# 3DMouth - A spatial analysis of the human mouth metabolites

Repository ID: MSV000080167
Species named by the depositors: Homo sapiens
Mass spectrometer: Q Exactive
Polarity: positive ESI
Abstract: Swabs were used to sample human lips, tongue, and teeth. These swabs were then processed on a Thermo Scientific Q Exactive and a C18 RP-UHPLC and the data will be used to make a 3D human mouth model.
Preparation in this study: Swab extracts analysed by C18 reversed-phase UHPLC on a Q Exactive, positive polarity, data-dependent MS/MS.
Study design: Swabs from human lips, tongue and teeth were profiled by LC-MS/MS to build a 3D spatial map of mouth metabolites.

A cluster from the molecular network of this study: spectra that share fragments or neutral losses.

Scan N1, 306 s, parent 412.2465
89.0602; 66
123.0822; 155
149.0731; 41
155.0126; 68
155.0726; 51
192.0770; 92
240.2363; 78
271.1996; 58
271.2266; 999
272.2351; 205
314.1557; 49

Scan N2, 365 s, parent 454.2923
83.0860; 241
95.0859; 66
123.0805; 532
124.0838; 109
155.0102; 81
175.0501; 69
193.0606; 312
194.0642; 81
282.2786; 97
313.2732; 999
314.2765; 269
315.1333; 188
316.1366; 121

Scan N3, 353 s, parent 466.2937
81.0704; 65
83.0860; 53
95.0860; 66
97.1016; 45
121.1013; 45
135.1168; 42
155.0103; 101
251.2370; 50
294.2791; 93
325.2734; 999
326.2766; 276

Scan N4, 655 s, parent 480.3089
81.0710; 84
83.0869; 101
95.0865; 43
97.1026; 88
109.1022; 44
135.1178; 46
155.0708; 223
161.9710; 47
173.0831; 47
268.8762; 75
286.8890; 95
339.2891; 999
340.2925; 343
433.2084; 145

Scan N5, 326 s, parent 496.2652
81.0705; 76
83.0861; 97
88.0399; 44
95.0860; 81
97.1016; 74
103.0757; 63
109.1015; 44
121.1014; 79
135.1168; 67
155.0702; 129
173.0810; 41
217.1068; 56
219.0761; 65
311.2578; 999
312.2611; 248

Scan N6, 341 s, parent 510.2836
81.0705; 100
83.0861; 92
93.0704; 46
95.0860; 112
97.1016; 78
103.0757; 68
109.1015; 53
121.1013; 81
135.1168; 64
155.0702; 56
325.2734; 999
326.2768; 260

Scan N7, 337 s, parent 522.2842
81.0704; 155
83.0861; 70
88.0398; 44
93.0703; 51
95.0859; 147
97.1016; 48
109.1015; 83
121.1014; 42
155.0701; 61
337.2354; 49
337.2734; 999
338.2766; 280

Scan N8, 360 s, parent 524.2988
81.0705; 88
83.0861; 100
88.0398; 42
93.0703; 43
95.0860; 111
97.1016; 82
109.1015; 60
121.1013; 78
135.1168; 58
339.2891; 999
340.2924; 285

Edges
N8 = N6 +CH2 (14.0153)
N8 = N5 +C2H4 (28.0336)
N8 = N7 +H2 (2.0146)
N8 = N4 +CO2 (43.9899)
N6 = N3 +CO2 (43.9898)
N3 = N1 +C4H6 (54.0472)
N2 = N1 +C3H6 (42.0458)

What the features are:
N8: Level 3: C24H46NO9P | [M+H]+ | LPS 18:1 or isomer. Double-bond position and branching are not determined. Class: lysophosphatidylserine.
N6: Ion formula C23H45NO9P+; adduct and structure open. Likely class: Glycerophospholipids.
N5: Ion formula C22H43NO9P+; adduct and structure open.
N7: Main product ions: 337.2734 C21H37O3+, 81.0704 C6H9+. Ion formula C24H45NO9P+; adduct and structure open. Likely class: Glycerophospholipids.
N4: lysophosphatidylethanolamine; LPE 18:1; C23H46NO7P; [M+H]+.
N3: Fragment formulas: 325.2734 C20H37O3+, 294.2791 C19H36NO+, 155.0103 C3H8O5P+. Fragments are those of a lysophosphatidylethanolamine. Mass fits LPE 17:1, C22H44NO7P, as [M+H]+.
N1: Fragment formulas: 271.2266 C16H31O3+, 89.0602 C4H9O2+. lysophosphatidylethanolamine; LPE 13:0; C18H38NO7P; [M+H]+. The spectrum gives chain length, not branching or attachment site.
N2: lysophosphatidylethanolamine; LPE 16:0; C21H44NO7P; [M+H]+.
